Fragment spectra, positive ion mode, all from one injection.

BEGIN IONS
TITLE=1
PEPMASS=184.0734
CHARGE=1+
60.0812 9 C3H10N+ protonated trimethylamine
71.0732 6
86.0966 53 C5H12N+ (loss of H3PO4)
98.9842 11 H4O4P+ (loss of C5H11N)
125.0000 44 C2H6O4P+ (loss of C3H9N)
125.0203 2
184.0736 100 C5H15NO4P+ (precursor)
END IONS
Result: Putatively Phosphocholine (C5H15NO4P, [M]+): C[N+](C)(C)CCOP(=O)(O)O. Class: Organonitrogen compounds. Eluted at 80 s.

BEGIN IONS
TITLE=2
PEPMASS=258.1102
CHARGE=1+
60.0811 11 C3H10N+
71.0730 2
86.0966 25 C5H12N+
104.1071 100 C5H14NO+
124.9999 27 C2H6O4P+
140.0690 2
141.0719 2
184.0731 9 C5H15NO4P+ (loss of C3H6O2)
258.1104 67 C8H21NO6P+ (precursor)
END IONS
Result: [M+H]+, C8H20NO6P, [N+](C)(C)(C)CCOP(=O)([O-])OCC(O)CO, Glycero-3-phosphocholine [level 2]. Compound class: Lipids and lipid-like molecules / Glycerophospholipids. Eluted at 80 s.

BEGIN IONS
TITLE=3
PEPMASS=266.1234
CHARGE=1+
57.0337 4
69.0337 6 C4H5O+
73.0286 11 C3H5O2+
81.0335 3
86.0602 3
87.0443 16 C4H7O2+
97.0285 4
98.0601 12 C5H8NO+
98.9754 3
103.9827 3
128.0710 3
143.0012 3
200.0441 32
230.1023 11 C10H16NO5+ (loss of 2 H2O)
237.0285 10
248.1131 100 C10H18NO6+ (loss of H2O)
257.0609 6
266.1237 43 C10H20NO7+ (precursor)
END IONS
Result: Ion C10H20NO7+, likely [M+H]+ of C10H19NO7; structure open. Estimated probability 0.97. Eluted at 81 s.
Candidates for C10H19NO7 [M+H]+, with the chance of each: O=C(O)CCCNCC1(O)OCC(O)C(O)C1O 0.33; 1-[(3-carboxypropyl)amino]-1-deoxy-fructofuranose, O=C(O)CCCNCC1(O)OC(CO)C(O)C1O 0.14; OC1CNC(COC2OCC(O)C(O)C2O)C1O 0.04; not listed 0.49

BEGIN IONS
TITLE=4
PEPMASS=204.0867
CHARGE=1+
56.0499 6 C3H6N+
57.0339 4 C3H5O+
68.0496 3 C4H6N+
69.0338 1
70.0653 26 C4H8N+
84.0445 3 C4H6NO+
85.0284 7 C4H5O2+
86.0602 5 C4H8NO+
96.0446 4 C5H6NO+
97.0285 3 C5H5O2+
98.0600 1
102.0550 3 C4H8NO2+
103.0392 14 C4H7O3+
114.0551 24 C5H8NO2+ (loss of C3H6O3)
114.8710 1
118.0864 1 C5H12NO2+ (loss of C3H2O3)
126.0550 4 C6H8NO2+ (loss of C2H6O3)
138.0552 4 C7H8NO2+ (loss of CH6O3)
144.0657 1
158.0813 27 C7H12NO3+ (loss of CH2O2)
168.0654 2 C8H10NO3+ (loss of 2 H2O)
178.9702 6
180.9655 2
186.0753 1
201.9855 3
204.0868 100 C8H14NO5+ (precursor)
END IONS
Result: Composition C8H14NO5+; not identified further. Likely class: Carboxylic acids and derivatives. Estimated probability 1.00. Eluted at 84 s.

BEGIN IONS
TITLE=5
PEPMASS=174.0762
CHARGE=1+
56.0499 7 C3H6N+
68.0498 3
73.0286 2
84.0444 4 C4H6NO+ (loss of C3H6O3)
86.0602 29 C4H8NO+ (loss of C3H4O3)
114.0551 100 C5H8NO2+ (loss of C2H4O2)
128.0707 31 C6H10NO2+ (loss of CH2O2)
174.0763 36 C7H12NO4+ (precursor)
END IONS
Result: Composition C7H12NO4+; not identified further. Estimated probability 1.00. Eluted at 86 s.

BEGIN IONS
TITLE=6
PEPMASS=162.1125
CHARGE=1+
58.0655 28 C3H8N+
59.0733 20
70.0652 7 C4H8N+ (loss of C3H8O3)
84.9598 25
87.0441 5 C4H7O2+ (loss of C3H9NO)
98.0603 25 C5H8NO+ (loss of C2H8O2)
102.0552 6 C4H8NO2+ (loss of C3H8O)
116.0709 9 C5H10NO2+ (loss of C2H6O)
125.9359 5
142.0254 5
162.1125 100 C7H16NO3+ (precursor)
END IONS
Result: Composition C7H16NO3+; not identified further. Estimated probability 1.00. Eluted at 86 s.
Candidates, with the chance of each: (2-hydroxy-3-methoxy-3-oxopropyl)-trimethylazanium, COC(=O)C(O)C[N+](C)(C)C as [M]+ 0.08; C[N+](C)(C)CC(=O)OCCO as [M]+ (in silico) 0.07; homoserine betaine, C[N+](C)(C)C(CCO)C(=O)[O-] as [M+H]+ 0.05; not listed 0.80

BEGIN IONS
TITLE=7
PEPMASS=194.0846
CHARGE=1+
56.0500 4 C3H6N+
58.0656 5 C3H8N+
84.0809 19 C5H10N+
86.0966 4 C5H12N+
102.0551 100 C4H8NO2+ (loss of C3H8OS)
130.0865 36 C6H12NO2+ (loss of CH4OS)
135.0441 3
149.0270 11 C5H9O3S+ (loss of C2H7N)
194.0849 23 C7H16NO3S+ (precursor)
END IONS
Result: Composition C7H16NO3S+; not identified further. Likely class: Carboxylic acids and derivatives. Estimated probability 1.00. Eluted at 87 s.

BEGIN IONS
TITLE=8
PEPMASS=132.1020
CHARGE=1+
58.0655 23 C3H8N+ (loss of C3H6O2)
59.0733 23
68.0501 2 C4H6N+ (loss of C2H8O2)
72.0555 2
72.9371 10
84.0149 2
88.8682 2
90.9480 6
99.0032 3
113.9637 3
120.0716 2
122.0195 4
132.1020 100 C6H14NO2+ (precursor)
END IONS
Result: Composition C6H14NO2+; not identified further. Estimated probability 1.00. Eluted at 87 s.
Candidates, with the chance of each: Alanine betaine, CC(C(=O)[O-])[N+](C)(C)C as [M+H]+ 0.37; Beta-alanine betaine, C[N+](C)(C)CCC(=O)[O-] as [M+H]+ 0.05; (3-hydroxy-2-oxopropyl)-trimethylazanium, C[N+](C)(C)CC(=O)CO as [M]+ 0.05; (1-hydroxy-2-oxopropyl)-trimethylazanium, CC(=O)C(O)[N+](C)(C)C as [M]+ 0.04; not listed 0.49

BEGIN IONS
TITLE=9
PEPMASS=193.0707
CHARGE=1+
55.0546 18 C4H7+
56.9650 2
65.0388 17 C5H5+
67.0545 25 C5H7+
68.9974 3 C3HO2+
69.0337 50 C4H5O+
77.0387 3
83.0493 82 C5H7O+
85.0284 16 C4H5O2+
87.0077 11 C3H3O3+
87.8848 2
91.9485 2
93.0336 17 C6H5O+
95.0493 100 C6H7O+ (loss of CH6O5)
97.0287 3 C5H5O2+ (loss of C2H8O4)
105.0450 3
111.0442 97 C6H7O2+ (loss of CH6O4)
121.0285 11 C7H5O2+ (loss of H8O4)
129.0547 96 C6H9O3+ (loss of CH2O2 + H2O)
139.0391 43 C7H7O3+ (loss of 3 H2O)
147.0653 46 C6H11O4+ (loss of CH2O2)
156.0383 2
157.0498 23 C7H9O4+ (loss of 2 H2O)
END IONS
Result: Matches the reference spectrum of Quinic acid. Formula C7H12O6, ion [M+H]+, structure O=C(O)C1(O)CC(O)C(O)C(O)C1. Isomers are not excluded. Class: Organic oxygen compounds / Organooxygen compounds. Eluted at 88 s.

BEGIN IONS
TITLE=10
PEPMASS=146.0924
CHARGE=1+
60.0560 8
60.0811 3 C3H10N+ (loss of C2H2N2O2)
69.0338 2 C4H5O+ (loss of CH7N3O)
86.0602 24 C4H8NO+ (loss of CH4N2O)
87.0442 100 C4H7O2+ (*CCCC(=O)O)
104.0707 7 C4H10NO2+ (loss of CH2N2)
111.0554 4 C5H7N2O+ (loss of H2O + NH3)
128.0820 6 C5H10N3O+ (loss of H2O)
146.0925 52 C5H12N3O2+ (precursor)
END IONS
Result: Putatively 4-guanidinobutanoic acid (C5H11N3O2, [M+H]+): NC(N)=NCCCC(=O)O Regioisomers cannot be ruled out by MS2. Class: Carboxylic acids and derivatives. Eluted at 90 s.

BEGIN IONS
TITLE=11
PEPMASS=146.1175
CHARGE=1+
60.0560 9
60.0811 4 C3H10N+ (loss of C4H6O2)
69.0337 2
86.0602 27 C4H8NO+ (loss of C3H8O)
87.0442 100 C4H7O2+ (loss of C3H9N)
104.0707 7 C4H10NO2+ (loss of C3H6)
111.0558 4
128.0821 6
146.1175 10 C7H16NO2+ (precursor)
END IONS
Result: Composition C7H16NO2+; not identified further. Estimated probability 1.00. Eluted at 91 s.

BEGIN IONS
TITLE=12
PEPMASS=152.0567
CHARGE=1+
82.0401 1 C3H4N3+ (loss of C2H2N2O)
96.0445 1
109.0516 1 C4H5N4+ (loss of HNCO)
110.0351 9 C4H4N3O+ (loss of CH2N2)
124.0398 1
128.0458 3
135.0304 12 C5H3N4O+ (loss of NH3)
152.0569 100 C5H6N5O+ (precursor)
END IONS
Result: Composition C5H6N5O+; not identified further. Likely class: Imidazopyrimidines. Estimated probability 1.00. Eluted at 92 s.

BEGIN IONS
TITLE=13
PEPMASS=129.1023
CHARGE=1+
55.0546 3
55.9348 46
56.0499 17 C3H6N+ (loss of C3H7NO)
69.0338 3
72.9374 2
83.0149 3
83.0497 2
84.0446 100 C4H6NO+ (loss of C2H7N)
87.9939 2
101.0253 3
106.0042 8
111.0920 3
113.0191 9
114.9716 3
115.0148 29
127.0348 3
129.1023 10 C6H13N2O+ (precursor)
END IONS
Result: Composition C6H13N2O+; not identified further. May be an in-source fragment. Estimated probability 1.00. Eluted at 94 s.

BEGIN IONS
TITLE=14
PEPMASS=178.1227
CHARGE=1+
58.0655 23 C3H8N+
59.0733 3
88.0215 1
91.0544 51 C7H7+ (loss of C4H9NO)
119.0493 44 C8H7O+ (loss of C3H9N)
154.9429 1
172.9526 4
178.1228 100 C11H16NO+ (precursor)
END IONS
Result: Composition C11H16NO+; not identified further. Estimated probability 1.00. Eluted at 95 s.
Candidates for C11H16NO [M]+, with the chance of each: (3-formylphenyl)methyl-trimethylazanium, C[N+](C)(C)Cc1cccc(C=O)c1 0.34; (2-formylphenyl)methyl-trimethylazanium, C[N+](C)(C)Cc1ccccc1C=O 0.27; trimethyl(phenacyl)azanium, C[N+](C)(C)CC(=O)c1ccccc1 0.16; (4-formylphenyl)methyl-trimethylazanium, C[N+](C)(C)Cc1ccc(C=O)cc1 0.04; not listed 0.19

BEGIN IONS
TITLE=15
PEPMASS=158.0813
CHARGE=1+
54.9472 3
57.0339 1 C3H5O+
69.0337 4 C4H5O+ (loss of C3H7NO2)
70.9422 1
72.0446 11 C3H6NO+ (loss of C4H6O2)
84.0445 4 C4H6NO+ (loss of C3H6O2)
85.0285 18 C4H5O2+ (loss of C3H7NO)
88.9527 1
95.0128 1 C5H3O2+ (loss of C2H9NO)
97.0077 3
102.0550 1 C4H8NO2+ (loss of C3H4O)
106.9923 1
111.0922 1
111.9685 7
112.0758 3 C6H10NO+ (loss of CH2O2)
112.0953 4
125.0027 3
129.9792 3
130.0495 3 C5H8NO3+ (loss of C2H4)
130.0864 12 C6H12NO2+ (loss of CO)
139.9626 1
140.0711 1 C7H10NO2+ (loss of H2O)
158.0814 100 C7H12NO3+ (precursor)
END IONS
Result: Composition C7H12NO3+; not identified further. May be an in-source fragment. Estimated probability 0.99. Eluted at 130 s.

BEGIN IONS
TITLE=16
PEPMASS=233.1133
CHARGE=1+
51.0544 3
68.0497 25 C4H6N+
84.0446 8 C4H6NO+
85.0282 6 C4H5O2+
96.0443 21 C5H6NO+
114.0551 32 C5H8NO2+
128.9620 4
130.0863 4 C6H12NO2+
142.0501 40 C6H8NO3+ (loss of C3H9NO2)
158.0813 100 C7H12NO3+ (loss of C2H5NO2)
187.1082 18 C8H15N2O3+ (loss of CH2O2)
233.1143 27 C9H17N2O5+ (precursor)
END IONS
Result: Ion C9H17N2O5+, likely [M+H]+ of C9H16N2O5; structure open. Likely class: Carboxylic acids and derivatives. Estimated probability 1.00. Eluted at 132 s.

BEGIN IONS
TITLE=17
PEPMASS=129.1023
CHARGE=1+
55.9348 14
56.0499 19 C3H6N+ (loss of C3H7NO)
56.9653 3
84.0445 100 C4H6NO+ (loss of C2H7N)
93.9801 2
END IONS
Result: Composition C6H13N2O+; not identified further. Estimated probability 1.00. Eluted at 133 s.
Candidates for C6H12N2O [M+H]+, with the chance of each: 5-(dimethylamino)pyrrolidin-2-one, CN(C)C1CCC(=O)N1 0.08; 4-amino-N,N-dimethylbut-2-enamide, CN(C)C(=O)C=CCN 0.04; not listed 0.88

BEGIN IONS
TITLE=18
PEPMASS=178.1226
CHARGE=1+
58.0655 23 C3H8N+
59.0733 1
91.0544 56 C7H7+ (loss of C4H9NO)
113.9640 1
119.0493 48 C8H7O+ (loss of C3H9N)
131.9743 1
132.0198 2
178.1227 100 C11H16NO+ (precursor)
END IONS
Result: Composition C11H16NO+; not identified further. Estimated probability 1.00. Eluted at 134 s.
Candidates for C11H16NO [M]+, with the chance of each: (3-formylphenyl)methyl-trimethylazanium, C[N+](C)(C)Cc1cccc(C=O)c1 0.34; (2-formylphenyl)methyl-trimethylazanium, C[N+](C)(C)Cc1ccccc1C=O 0.27; trimethyl(phenacyl)azanium, C[N+](C)(C)CC(=O)c1ccccc1 0.16; (4-formylphenyl)methyl-trimethylazanium, C[N+](C)(C)Cc1ccc(C=O)cc1 0.04; not listed 0.19

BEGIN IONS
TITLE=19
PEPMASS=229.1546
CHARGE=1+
58.0656 1 C3H8N+
59.0730 1
60.0810 2 C3H10N+
65.0373 1
70.0653 26 C4H8N+
84.9599 1
96.0811 2 C6H10N+
124.0753 1 C7H10NO+
142.0862 17 C7H12NO2+ (loss of C4H9NO)
229.1548 100 C11H21N2O3+ (precursor)
END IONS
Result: Composition C11H21N2O3+; not identified further. Likely class: Carboxylic acids and derivatives. Estimated probability 0.99. Eluted at 138 s.
Candidates for C11H20N2O3 [M]+, with the chance of each: Tmap, CC(C(=O)N1CCCC1C(=O)[O-])[N+](C)(C)C 0.30; not listed 0.70

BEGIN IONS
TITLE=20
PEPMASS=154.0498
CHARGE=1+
65.0388 4 C5H5+ (loss of C2H3NO3)
80.0495 6 C5H6N+ (loss of C2H2O3)
108.0445 25 C6H6NO+ (loss of CH2O2)
130.9818 13
136.0394 13 C7H6NO2+ (loss of H2O)
154.0501 100 C7H8NO3+ (precursor)
END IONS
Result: Ion C7H8NO3+, likely [M+H]+ of C7H7NO3; structure open. Likely class: Benzene and substituted derivatives. Estimated probability 0.99. Eluted at 138 s.
Candidates for C7H7NO3 [M+H]+, with the chance of each: 5-Aminosalicylic acid, Nc1ccc(O)c(C(=O)O)c1 0.21; 3-amino-4-hydroxybenzoic acid, Nc1cc(C(=O)O)ccc1O 0.05; 4-hydroxy-3-hydroxyiminocyclohexa-1,5-diene-1-carbaldehyde, O=CC1=CC(=NO)C(O)C=C1 0.05; not listed 0.69

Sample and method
Organism or sample type: Camellia sinensis
MS platform: Thermo Q-Exactive Focus
Material: dark tea leaves
Treatment: Tian-jian tea
Time: 2 years storage
Factory: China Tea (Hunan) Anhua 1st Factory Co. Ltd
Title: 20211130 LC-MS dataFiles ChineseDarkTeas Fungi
Tags: Chinese dark teas, fungi
